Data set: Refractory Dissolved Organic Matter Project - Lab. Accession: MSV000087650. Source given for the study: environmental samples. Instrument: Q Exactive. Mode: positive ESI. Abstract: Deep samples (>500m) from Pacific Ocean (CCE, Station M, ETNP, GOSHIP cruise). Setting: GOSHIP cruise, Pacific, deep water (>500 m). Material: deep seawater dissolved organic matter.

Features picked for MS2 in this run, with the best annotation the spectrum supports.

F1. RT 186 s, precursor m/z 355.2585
m/z: 242.1742 | I: 999 [C13H24NO3+]
m/z: 114.0908 | I: 235 [C6H12NO+]
m/z: 259.2008 | I: 72 [C13H27N2O3+]
m/z: 146.1168 | I: 53 [C7H16NO2+]
m/z: 129.0904 | I: 26
m/z: 210.1475 | I: 21
m/z: 242.1433 | I: 21
Best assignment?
Ion formula C19H35N2O4+; adduct and structure open.

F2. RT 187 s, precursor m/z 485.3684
m/z: 485.3694 | I: 999 [C25H49N4O5+ (precursor)]
m/z: 372.2845 | I: 236 [C19H38N3O4+]
m/z: 259.2009 | I: 90 [C13H27N2O3+]
m/z: 373.2878 | I: 62
m/z: 468.3448 | I: 55
m/z: 53.9299 | I: 54
m/z: 227.1748 | I: 53 [C12H23N2O2+]
m/z: 355.2573 | I: 52 [C19H35N2O4+]
m/z: 340.2584 | I: 46 [C18H34N3O3+]
m/z: 467.3604 | I: 41
m/z: 322.2477 | I: 40 [C18H32N3O2+]
m/z: 242.1742 | I: 38 [C13H24NO3+]
m/z: 114.0908 | I: 34 [C6H12NO+]
m/z: 209.1641 | I: 26 [C12H21N2O+]
Which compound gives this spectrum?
Ion C25H49N4O5+, likely [M+H]+ of C25H48N4O5; structure open.
Chance of each structure for C25H48N4O5 [M+H]+: COC(=O)CCCCCNC(=O)CCCCCNC(=O)CCCCCNC(=O)CCCCCN (in silico), p=0.21; none of these, p=0.79

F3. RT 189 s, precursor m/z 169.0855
m/z: 169.0855 | I: 999 [C9H13O3+ (precursor)]
m/z: 111.0435 | I: 389 [C6H7O2+]
m/z: 127.0749 | I: 359 [C7H11O2+]
m/z: 123.0800 | I: 238 [C8H11O+]
m/z: 109.0643 | I: 183 [C7H9O+]
m/z: 151.0749 | I: 146 [C9H11O2+]
m/z: 99.0799 | I: 51 [C6H11O+]
m/z: 69.0331 | I: 28 [C4H5O+]
m/z: 85.0643 | I: 23 [C5H9O+]
m/z: 141.0905 | I: 22 [C8H13O2+]
m/z: 81.0694 | I: 15
Best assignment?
Ion C9H13O3+, likely [M+H]+ of C9H12O3; structure open.
Chance of each structure for C9H12O3 [M+H]+: 3-methyl-2-(3-oxobutyl)-2H-furan-5-one, CC(=O)CCC1OC(=O)C=C1C, p=0.11; 3,5-dimethyl-5-(2-oxopropyl)furan-2-one, CC(=O)CC1(C)C=C(C)C(=O)O1, p=0.04; 8-oxaspiro[4.5]decane-7,9-dione, O=C1CC2(CCCC2)CC(=O)O1, p=0.03; none of these, p=0.82

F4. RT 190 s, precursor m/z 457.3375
m/z: 457.3372 | I: 999 [C23H45N4O5+ (precursor)]
m/z: 344.2535 | I: 190 [C17H34N3O4+]
m/z: 439.3268 | I: 50 [C23H43N4O4+]
m/z: 440.3105 | I: 45 [C23H42N3O5+]
m/z: 231.1697 | I: 44 [C11H23N2O3+]
m/z: 327.2263 | I: 37 [C17H31N2O4+]
m/z: 345.2570 | I: 33
m/z: 227.1747 | I: 28 [C12H23N2O2+]
m/z: 322.2479 | I: 27 [C18H32N3O2+]
m/z: 340.2585 | I: 23 [C18H34N3O3+]
m/z: 214.1432 | I: 19 [C11H20NO3+]
m/z: 114.0908 | I: 19 [C6H12NO+]
m/z: 209.1643 | I: 15 [C12H21N2O+]
m/z: 326.2432 | I: 14 [C17H32N3O3+]
Identity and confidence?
Ion C23H45N4O5+, likely [M+H]+ of C23H44N4O5; structure open.

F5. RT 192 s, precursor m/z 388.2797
m/z: 388.2799 | I: 999 [C19H38N3O5+ (precursor)]
m/z: 370.2690 | I: 201 [C19H36N3O4+]
m/z: 275.1956 | I: 128 [C13H27N2O4+]
m/z: 371.2529 | I: 124 [C19H35N2O5+]
m/z: 259.2007 | I: 120 [C13H27N2O3+]
m/z: 257.1852 | I: 74 [C13H25N2O3+]
m/z: 114.0908 | I: 70 [C6H12NO+]
m/z: 258.1692 | I: 51 [C13H24NO4+]
m/z: 353.2420 | I: 47 [C19H33N2O4+]
m/z: 146.1170 | I: 38 [C7H16NO2+]
m/z: 242.1741 | I: 34 [C13H24NO3+]
m/z: 240.1584 | I: 27 [C13H22NO3+]
m/z: 352.2579 | I: 21 [C19H34N3O3+]
m/z: 243.1689 | I: 18 [C12H23N2O3+]
Identity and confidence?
Ion C19H38N3O5+, likely [M+H]+ of C19H37N3O5; structure open.

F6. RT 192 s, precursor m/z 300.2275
m/z: 114.0909 | I: 999 [C6H12NO+]
m/z: 187.1799 | I: 862 [C10H23N2O+]
m/z: 283.2371 | I: 761
m/z: 170.1534 | I: 578 [C10H20NO+]
m/z: 227.1748 | I: 192 [C12H23N2O2+]
m/z: 300.2291 | I: 169 [C15H30N3O3+ (precursor)]
m/z: 282.2533 | I: 118
m/z: 284.2403 | I: 90
m/z: 131.1174 | I: 75 [C6H15N2O+]
m/z: 115.0942 | I: 59
m/z: 228.1584 | I: 55 [C12H22NO3+]
m/z: 188.1835 | I: 53
m/z: 244.2014 | I: 47 [C12H26N3O2+]
m/z: 283.2025 | I: 45
What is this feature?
Ion formula C15H30N3O3+; adduct and structure open. Another ion of the same compound would help confirm this.

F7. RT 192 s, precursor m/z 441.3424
m/z: 441.3429 | I: 999 [C23H45N4O4+ (precursor)]
m/z: 340.2585 | I: 488 [C18H34N3O3+]
m/z: 322.2479 | I: 253 [C18H32N3O2+]
m/z: 423.3331 | I: 195 [C23H43N4O3+]
m/z: 227.1745 | I: 189 [C12H23N2O2+]
m/z: 328.2586 | I: 160 [C17H34N3O3+]
m/z: 114.0907 | I: 85 [C6H12NO+]
m/z: 423.1353 | I: 85
m/z: 84.0804 | I: 82 [C5H10N+]
m/z: 395.1426 | I: 65
m/z: 198.1116 | I: 63 [C10H16NO3+]
m/z: 209.1640 | I: 60 [C12H21N2O+]
m/z: 424.3151 | I: 58 [C23H42N3O4+]
m/z: 377.1344 | I: 58
What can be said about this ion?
Best ion formula, uncertain: C23H45N4O4+.

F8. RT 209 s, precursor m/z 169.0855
m/z: 169.0856 | I: 999 [C9H13O3+ (precursor)]
m/z: 111.0436 | I: 501 [C6H7O2+]
m/z: 109.0644 | I: 450 [C7H9O+]
m/z: 123.0800 | I: 401 [C8H11O+]
m/z: 151.0750 | I: 219 [C9H11O2+]
m/z: 127.0749 | I: 153 [C7H11O2+]
m/z: 141.0906 | I: 69 [C8H13O2+]
m/z: 85.0643 | I: 36 [C5H9O+]
m/z: 81.0695 | I: 34 [C6H9+]
m/z: 113.0592 | I: 22 [C6H9O2+]
m/z: 99.0800 | I: 21 [C6H11O+]
m/z: 95.0850 | I: 20
m/z: 133.0644 | I: 13
m/z: 69.0331 | I: 13
Identity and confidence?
Ion C9H13O3+, likely [M+H]+ of C9H12O3; structure open.
Chance of each structure for C9H12O3 [M+H]+: 3-methyl-2-(3-oxobutyl)-2H-furan-5-one, CC(=O)CCC1OC(=O)C=C1C, p=0.40; 3,5-dimethyl-5-(2-oxopropyl)furan-2-one, CC(=O)CC1(C)C=C(C)C(=O)O1, p=0.10; CC(=O)CCC1=C(C)COC1=O (in silico), p=0.05; none of these, p=0.45
